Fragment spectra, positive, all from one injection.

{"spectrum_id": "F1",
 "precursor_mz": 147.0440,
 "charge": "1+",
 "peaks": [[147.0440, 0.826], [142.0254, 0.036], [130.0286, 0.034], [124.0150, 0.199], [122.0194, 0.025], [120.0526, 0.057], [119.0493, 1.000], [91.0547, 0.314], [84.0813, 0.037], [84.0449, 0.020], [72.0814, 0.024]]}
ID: Composition C9H7O2+; not identified further. Confidence 1.00. Retention time: 159 s.
Peaks: 147.0440 C9H7O2+ precursor; 119.0493 C8H7O+ (loss of CO); 91.0547 C7H7+ (loss of C2O2)

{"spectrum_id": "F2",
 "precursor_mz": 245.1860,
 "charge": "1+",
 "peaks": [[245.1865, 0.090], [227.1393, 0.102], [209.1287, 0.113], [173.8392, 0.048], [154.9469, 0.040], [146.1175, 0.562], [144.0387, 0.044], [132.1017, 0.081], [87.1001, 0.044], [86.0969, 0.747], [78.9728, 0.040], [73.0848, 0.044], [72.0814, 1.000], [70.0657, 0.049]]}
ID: Likely formula C12H24N2O3 ([M+H]+, ion C12H25N2O3+). Class: Carboxylic acids and derivatives. Confidence 0.99. Retention time: 160 s.
Peaks: 245.1865 C12H25N2O3+ precursor; 146.1175 C7H16NO2+ (loss of C5H9NO); 132.1017 C6H14NO2+ (loss of C6H11NO); 86.0969 C5H12N+ (loss of C7H13NO3); 72.0814 C4H10N+ (loss of C8H15NO3); 70.0657 C4H8N+ (loss of C8H17NO3)

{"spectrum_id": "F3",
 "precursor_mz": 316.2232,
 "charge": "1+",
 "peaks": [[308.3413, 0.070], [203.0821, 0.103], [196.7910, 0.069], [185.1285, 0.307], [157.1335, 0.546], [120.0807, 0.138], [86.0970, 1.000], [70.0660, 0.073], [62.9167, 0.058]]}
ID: Likely formula C15H29N3O4 ([M+H]+, ion C15H30N3O4+). Confidence 0.97. Retention time: 164 s.
Peaks: 185.1285 C9H17N2O2+ (loss of C6H13NO2); 157.1335 C8H17N2O+ (loss of C7H13NO3); 120.0807 C8H10N+ (loss of C7H20N2O4); 86.0970 C5H12N+; 70.0660 C4H8N+
Possible structures for C15H29N3O4 [M+H]+ (probability): Ala-Ile-Ile, CCC(C)C(NC(=O)C(NC(=O)C(C)N)C(C)CC)C(=O)O: 8%; Ala-Ile-Leu, CCC(C)C(NC(=O)C(C)N)C(=O)NC(CC(C)C)C(=O)O: 6%; Ala-Leu-Ile, CCC(C)C(NC(=O)C(CC(C)C)NC(=O)C(C)N)C(=O)O: 5%; Ala-Leu-Leu, CC(C)CC(NC(=O)C(CC(C)C)NC(=O)C(C)N)C(=O)O: 3%; not listed: 78%

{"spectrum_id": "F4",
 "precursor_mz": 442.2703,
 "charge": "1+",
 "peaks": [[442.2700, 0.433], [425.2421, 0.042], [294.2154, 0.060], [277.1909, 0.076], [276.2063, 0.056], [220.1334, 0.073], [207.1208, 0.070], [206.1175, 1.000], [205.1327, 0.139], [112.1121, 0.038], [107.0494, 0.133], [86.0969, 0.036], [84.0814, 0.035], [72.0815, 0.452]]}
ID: Likely formula C25H35N3O4 ([M+H]+, ion C25H36N3O4+). Class: Phenols. Confidence 0.97. Retention time: 165 s.
Peaks: 442.2700 C25H36N3O4+ precursor; 277.1909 C16H25N2O2+ (loss of C9H11NO2); 276.2063 C16H26N3O+ (loss of C9H10O3); 220.1334 C13H18NO2+; 206.1175 C12H16NO2+; 107.0494 C7H7O+; 72.0815 C4H10N+
Possible structures for C25H35N3O4 [M+H]+ (probability): NCCCCN(CCCNC(=O)CCc1ccc(O)cc1)C(=O)CCc1ccc(O)cc1 (in silico): 17%; O=C(CCc1ccc(O)cc1)NCCCCNCCCNC(=O)CCc1ccc(O)cc1 (in silico): 3%; not listed: 80%

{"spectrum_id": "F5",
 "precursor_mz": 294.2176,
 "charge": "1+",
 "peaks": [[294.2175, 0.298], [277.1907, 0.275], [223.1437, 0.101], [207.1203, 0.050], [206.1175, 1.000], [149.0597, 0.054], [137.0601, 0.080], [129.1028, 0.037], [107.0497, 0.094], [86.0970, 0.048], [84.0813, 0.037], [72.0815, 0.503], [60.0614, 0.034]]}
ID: Likely formula C16H27N3O2 ([M+H]+, ion C16H28N3O2+). Class: Phenols. Confidence 0.99. Retention time: 167 s.
Peaks: 294.2175 C16H28N3O2+ precursor; 277.1907 C16H25N2O2+ (loss of NH3); 223.1437 C12H19N2O2+ (loss of C4H9N); 206.1175 C12H16NO2+ (loss of C4H12N2); 149.0597 C9H9O2+ (loss of C7H19N3); 137.0601 C8H9O2+ (loss of C8H19N3); 107.0497 C7H7O+ (loss of C9H21N3O); 86.0970 C5H12N+; 72.0815 C4H10N+
Possible structures for C16H27N3O2 [M+H]+ (probability): NCCCCNCCCNC(=O)CCc1ccc(O)cc1 (in silico): 19%; NCCCNCCCCNC(=O)CCc1ccc(O)cc1 (in silico): 5%; not listed: 76%

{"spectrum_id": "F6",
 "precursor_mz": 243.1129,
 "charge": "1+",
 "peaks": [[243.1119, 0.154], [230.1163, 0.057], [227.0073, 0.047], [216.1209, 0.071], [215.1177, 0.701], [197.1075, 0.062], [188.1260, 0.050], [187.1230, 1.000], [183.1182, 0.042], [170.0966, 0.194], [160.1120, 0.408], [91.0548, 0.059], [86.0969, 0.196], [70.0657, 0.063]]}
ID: Composition C14H15N2O2+; not identified further. Confidence 0.99. Retention time: 168 s.
Peaks: 243.1119 C14H15N2O2+ precursor; 215.1177 C13H15N2O+ (loss of CO); 197.1075 C13H13N2+ (loss of CH2O2); 187.1230 C12H15N2+ (loss of C2O2); 170.0966 C12H12N+ (loss of C2H3NO2); 160.1120 C11H14N+ (loss of C3HNO2); 91.0548 C7H7+ (loss of C7H8N2O2); 70.0657 C4H8N+ (loss of C10H7NO2)

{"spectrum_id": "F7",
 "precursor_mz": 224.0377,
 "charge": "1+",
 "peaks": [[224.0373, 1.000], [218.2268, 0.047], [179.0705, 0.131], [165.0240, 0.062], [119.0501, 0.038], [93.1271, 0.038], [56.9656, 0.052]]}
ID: No confident match or formula. Retention time: 168 s.

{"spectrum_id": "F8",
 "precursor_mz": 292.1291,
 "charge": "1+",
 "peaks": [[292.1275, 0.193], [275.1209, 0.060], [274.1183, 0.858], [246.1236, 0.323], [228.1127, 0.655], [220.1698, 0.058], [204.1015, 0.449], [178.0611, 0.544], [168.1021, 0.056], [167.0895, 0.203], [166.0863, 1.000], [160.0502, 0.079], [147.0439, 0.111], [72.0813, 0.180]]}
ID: Likely formula C14H17N3O4 ([M+H]+, ion C14H18N3O4+). Confidence 0.88. Retention time: 180 s.
Peaks: 292.1275 C14H18N3O4+ precursor; 274.1183 C14H16N3O3+ (loss of H2O); 246.1236 C13H16N3O2+ (loss of CH2O2); 228.1127 C13H14N3O+ (loss of CH2O2 + H2O); 204.1015 C12H14NO2+ (loss of C2H4N2O2); 178.0611 C8H8N3O2+ (loss of C6H10O2); 168.1021 C9H14NO2+ (loss of C5H4N2O2); 166.0863 C9H12NO2+ (loss of C5H6N2O2); 160.0502 C8H6N3O+ (loss of C6H12O3); 147.0439 C9H7O2+ (loss of C5H11N3O2); 72.0813 C4H10N+

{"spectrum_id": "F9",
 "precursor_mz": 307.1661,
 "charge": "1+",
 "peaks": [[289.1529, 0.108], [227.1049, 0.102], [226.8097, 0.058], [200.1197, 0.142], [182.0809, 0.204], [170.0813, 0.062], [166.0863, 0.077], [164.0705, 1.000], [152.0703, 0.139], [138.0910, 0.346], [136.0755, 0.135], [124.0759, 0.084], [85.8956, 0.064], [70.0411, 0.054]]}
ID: Composition C16H23N2O4+; not identified further. Confidence 0.99. Retention time: 180 s.
Peaks: 200.1197 C14H16O+•; 182.0809 C9H12NO3+ (loss of C7H11NO); 170.0813 C8H12NO3+ (loss of C8H11NO); 166.0863 C9H12NO2+ (loss of C7H11NO2); 164.0705 C9H10NO2+ (loss of C7H13NO2); 152.0703 C8H10NO2+ (loss of C8H13NO2); 138.0910 C8H12NO+ (loss of C8H11NO3); 136.0755 C8H10NO+ (loss of C8H13NO3); 124.0759 C7H10NO+ (loss of C9H13NO3)

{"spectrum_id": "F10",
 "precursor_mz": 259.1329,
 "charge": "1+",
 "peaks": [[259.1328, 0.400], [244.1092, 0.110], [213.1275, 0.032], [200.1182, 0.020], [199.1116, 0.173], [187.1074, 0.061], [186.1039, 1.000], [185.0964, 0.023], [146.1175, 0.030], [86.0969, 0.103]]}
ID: Formula only (level 4): ion C16H19O3+; adduct uncertain. Retention time: 182 s.
Peaks: 259.1328 C16H19O3+ precursor; 244.1092 C15H16O3+•; 199.1116 C14H15O+ (loss of C2H4O2); 186.1039 C13H14O+•

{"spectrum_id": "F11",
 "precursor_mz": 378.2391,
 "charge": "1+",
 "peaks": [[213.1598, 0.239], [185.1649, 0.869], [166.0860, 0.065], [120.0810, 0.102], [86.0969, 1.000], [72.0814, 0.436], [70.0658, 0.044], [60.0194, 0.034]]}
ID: Likely formula C20H31N3O4 ([M+H]+, ion C20H32N3O4+). Class: Polypeptides. Confidence 1.00. Retention time: 183 s.
Peaks: 213.1598 C11H21N2O2+ (loss of C9H11NO2); 185.1649 C10H21N2O+ (loss of C10H11NO3); 166.0860 C9H12NO2+; 120.0810 C8H10N+; 86.0969 C5H12N+; 72.0814 C4H10N+; 70.0658 C4H8N+
Possible structures for C20H31N3O4 [M+H]+ (probability): Ile-Val-Phe, CCC(C)C(N)C(=O)NC(C(=O)NC(Cc1ccccc1)C(=O)O)C(C)C: 44%; Leu-Val-Phe, CC(C)CC(N)C(=O)NC(C(=O)NC(Cc1ccccc1)C(=O)O)C(C)C: 4%; Val-Ile-Phe, CCC(C)C(NC(=O)C(N)C(C)C)C(=O)NC(Cc1ccccc1)C(=O)O: 3%; not listed: 49%

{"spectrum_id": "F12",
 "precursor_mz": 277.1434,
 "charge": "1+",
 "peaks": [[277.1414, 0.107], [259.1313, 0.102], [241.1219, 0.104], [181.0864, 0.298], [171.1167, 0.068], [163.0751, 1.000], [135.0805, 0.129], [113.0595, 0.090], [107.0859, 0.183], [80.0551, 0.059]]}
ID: Composition C16H21O4+; not identified further. Confidence 1.00. Retention time: 184 s.
Peaks: 277.1414 C16H21O4+ precursor; 241.1219 C16H17O2+ (loss of 2 H2O); 181.0864 C10H13O3+ (loss of C6H8O); 171.1167 C13H15+ (loss of C3H6O4); 163.0751 C10H11O2+ (loss of C6H10O2); 135.0805 C9H11O+ (loss of C7H10O3); 113.0595 C6H9O2+ (loss of C10H12O2); 107.0859 C8H11+ (loss of C8H10O4)

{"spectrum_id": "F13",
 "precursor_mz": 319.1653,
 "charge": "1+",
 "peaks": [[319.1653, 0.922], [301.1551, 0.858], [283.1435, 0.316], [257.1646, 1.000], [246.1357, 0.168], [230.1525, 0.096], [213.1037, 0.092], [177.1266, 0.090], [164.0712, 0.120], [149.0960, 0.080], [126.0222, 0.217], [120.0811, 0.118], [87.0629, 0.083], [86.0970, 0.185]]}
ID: Best ion formula, uncertain: C17H23N2O4+. Confidence 0.53. Retention time: 186 s.
Peaks: 319.1653 C17H23N2O4+ precursor; 301.1551 C17H21N2O3+ (loss of H2O); 283.1435 C17H19N2O2+ (loss of 2 H2O); 257.1646 C16H21N2O+ (loss of CH2O3); 246.1357 C14H18N2O2+•; 177.1266 C12H17O+ (loss of C5H6N2O3); 164.0712 C9H10NO2+ (loss of C8H13NO2); 149.0960 C10H13O+ (loss of C7H10N2O3); 120.0811 C8H10N+ (loss of C9H13NO4); 86.0970 C5H12N+
Possible structures for C17H22N2O4 [M+H]+ (probability): CCc1c(Cc2[nH]c(C(=O)O)c(C)c2CC)[nH]c(C(=O)O)c1C: 15%; Cc1[nH]c(C(=O)O)c(C)c1CCCc1c(C)[nH]c(C(=O)O)c1C: 4%; not listed: 81%

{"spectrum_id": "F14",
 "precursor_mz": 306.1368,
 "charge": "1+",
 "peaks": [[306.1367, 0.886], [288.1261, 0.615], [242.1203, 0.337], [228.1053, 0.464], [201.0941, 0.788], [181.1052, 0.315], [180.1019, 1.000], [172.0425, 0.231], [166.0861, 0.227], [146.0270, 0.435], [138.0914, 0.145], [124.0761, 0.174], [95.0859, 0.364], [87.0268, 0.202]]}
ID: Likely formula C13H23NO5S ([M+H]+, ion C13H24NO5S+). Class: Carboxylic acids and derivatives. Confidence 0.96. Retention time: 188 s.
Peaks: 306.1367 C13H24NO5S+ precursor; 288.1261 C13H22NO4S+ (loss of H2O); 242.1203 C12H20NO2S+ (loss of CH2O2 + H2O); 228.1053 C11H18NO2S+ (loss of C2H6O3); 201.0941 C10H17O2S+ (loss of C3H7NO3); 180.1019 C10H14NO2+ (loss of C3H10O3S); 172.0425 C7H10NO2S+ (loss of C6H14O3); 166.0861 C9H12NO2+ (loss of C4H12O3S); 146.0270 C5H8NO2S+ (loss of C8H16O3); 138.0914 C8H12NO+ (loss of C5H12O4S); 124.0761 C7H10NO+ (loss of C6H14O4S); 95.0859 C7H11+; 87.0268 C4H7S+

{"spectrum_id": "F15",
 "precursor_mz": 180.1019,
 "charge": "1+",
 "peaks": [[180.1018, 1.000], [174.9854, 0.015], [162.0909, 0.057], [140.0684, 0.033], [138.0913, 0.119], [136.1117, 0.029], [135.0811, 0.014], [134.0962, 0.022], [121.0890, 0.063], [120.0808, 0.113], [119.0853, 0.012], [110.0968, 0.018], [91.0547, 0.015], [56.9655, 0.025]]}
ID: Composition C10H14NO2+; not identified further. Confidence 0.99. Retention time: 189 s.
Peaks: 180.1018 C10H14NO2+ precursor; 162.0909 C10H12NO+ (loss of H2O); 138.0913 C8H12NO+ (loss of C2H2O); 136.1117 C9H14N+ (loss of CO2); 135.0811 C9H11O+ (loss of CH3NO); 134.0962 C9H12N+ (loss of CH2O2); 121.0890 C8H11N+•; 120.0808 C8H10N+ (loss of C2H4O2); 119.0853 C9H11+ (loss of CH3NO2); 110.0968 C7H12N+ (loss of C3H2O2); 91.0547 C7H7+ (loss of C3H7NO2)

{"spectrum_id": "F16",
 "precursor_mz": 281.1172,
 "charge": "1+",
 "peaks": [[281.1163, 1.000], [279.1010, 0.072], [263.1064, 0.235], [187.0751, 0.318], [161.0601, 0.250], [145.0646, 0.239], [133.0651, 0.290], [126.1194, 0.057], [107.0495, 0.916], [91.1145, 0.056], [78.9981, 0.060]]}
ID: Composition C18H17O3+; not identified further. Confidence 1.00. Retention time: 196 s.
Peaks: 281.1163 C18H17O3+ precursor; 263.1064 C18H15O2+ (loss of H2O); 187.0751 C12H11O2+ (loss of C6H6O); 161.0601 C10H9O2+ (loss of C8H8O); 145.0646 C10H9O+ (loss of C8H8O2); 133.0651 C9H9O+ (loss of C9H8O2); 107.0495 C7H7O+ (loss of C11H10O2)

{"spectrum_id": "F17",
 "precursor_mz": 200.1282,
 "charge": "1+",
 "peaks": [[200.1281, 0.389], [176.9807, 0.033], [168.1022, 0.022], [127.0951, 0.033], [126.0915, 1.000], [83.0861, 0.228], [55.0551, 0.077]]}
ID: Likely formula C10H17NO3 ([M+H]+, ion C10H18NO3+). Confidence 0.96. Retention time: 197 s.
Peaks: 200.1281 C10H18NO3+ precursor; 126.0915 C7H12NO+ (loss of C3H6O2); 83.0861 C6H11+ (loss of C4H7NO3); 55.0551 C4H7+ (loss of C6H11NO3)

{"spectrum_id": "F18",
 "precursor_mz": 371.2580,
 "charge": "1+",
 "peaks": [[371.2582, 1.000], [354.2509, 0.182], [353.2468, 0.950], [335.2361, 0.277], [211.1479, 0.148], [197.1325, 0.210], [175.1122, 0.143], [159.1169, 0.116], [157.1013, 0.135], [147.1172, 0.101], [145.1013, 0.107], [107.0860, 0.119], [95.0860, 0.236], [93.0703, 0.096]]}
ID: Composition C24H35O3+; not identified further. Class: Steroids and steroid derivatives. Confidence 1.00. Retention time: 199 s.
Peaks: 371.2582 C24H35O3+ precursor; 353.2468 C24H33O2+ (loss of H2O); 335.2361 C24H31O+ (loss of 2 H2O); 211.1479 C16H19+ (loss of C8H16O3); 197.1325 C15H17+ (loss of C9H18O3); 175.1122 C12H15O+ (loss of C12H20O2); 159.1169 C12H15+; 157.1013 C12H13+; 147.1172 C11H15+; 145.1013 C11H13+; 107.0860 C8H11+; 95.0860 C7H11+; 93.0703 C7H9+

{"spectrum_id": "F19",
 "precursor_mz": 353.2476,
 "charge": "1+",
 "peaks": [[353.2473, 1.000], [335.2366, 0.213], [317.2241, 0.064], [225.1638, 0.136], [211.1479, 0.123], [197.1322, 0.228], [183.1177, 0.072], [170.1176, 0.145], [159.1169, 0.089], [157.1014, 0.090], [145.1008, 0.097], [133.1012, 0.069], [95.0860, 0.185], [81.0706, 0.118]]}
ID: Composition C24H33O2+; not identified further. Class: Steroids and steroid derivatives. Confidence 0.95. Retention time: 200 s.
Peaks: 353.2473 C24H33O2+ precursor; 335.2366 C24H31O+ (loss of H2O); 225.1638 C17H21+ (loss of C7H12O2); 211.1479 C16H19+ (loss of C8H14O2); 197.1322 C15H17+ (loss of C9H16O2); 183.1177 C14H15+ (loss of C10H18O2); 159.1169 C12H15+ (loss of C12H18O2); 157.1014 C12H13+ (loss of C12H20O2); 145.1008 C11H13+; 133.1012 C10H13+; 95.0860 C7H11+; 81.0706 C6H9+

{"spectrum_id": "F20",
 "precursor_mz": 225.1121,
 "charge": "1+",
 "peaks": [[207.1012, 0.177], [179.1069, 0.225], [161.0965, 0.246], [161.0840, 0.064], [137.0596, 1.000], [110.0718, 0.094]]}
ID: Likely formula C12H16O4 ([M+H]+, ion C12H17O4+). Confidence 0.98. Retention time: 200 s.
Peaks: 207.1012 C12H15O3+ (loss of H2O); 179.1069 C11H15O2+ (loss of CH2O2); 161.0965 C11H13O+ (loss of CH2O2 + H2O); 137.0596 C8H9O2+ (loss of C4H8O2)

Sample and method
Sample origin: Rattus norvegicus
Mass spectrometer: Q Exactive
Material: feces
Time: time point 4
Strain: Sprague Dawley
Latitude and longitude as deposited: 42.06 N, 87.67 W
Method: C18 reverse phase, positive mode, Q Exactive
Treatment: control diet
Extract: methanol-water methanol-water (1:1)
Sleep: sleep deprivation
Data set: ONR Primary - Stool and Plasma
Accession: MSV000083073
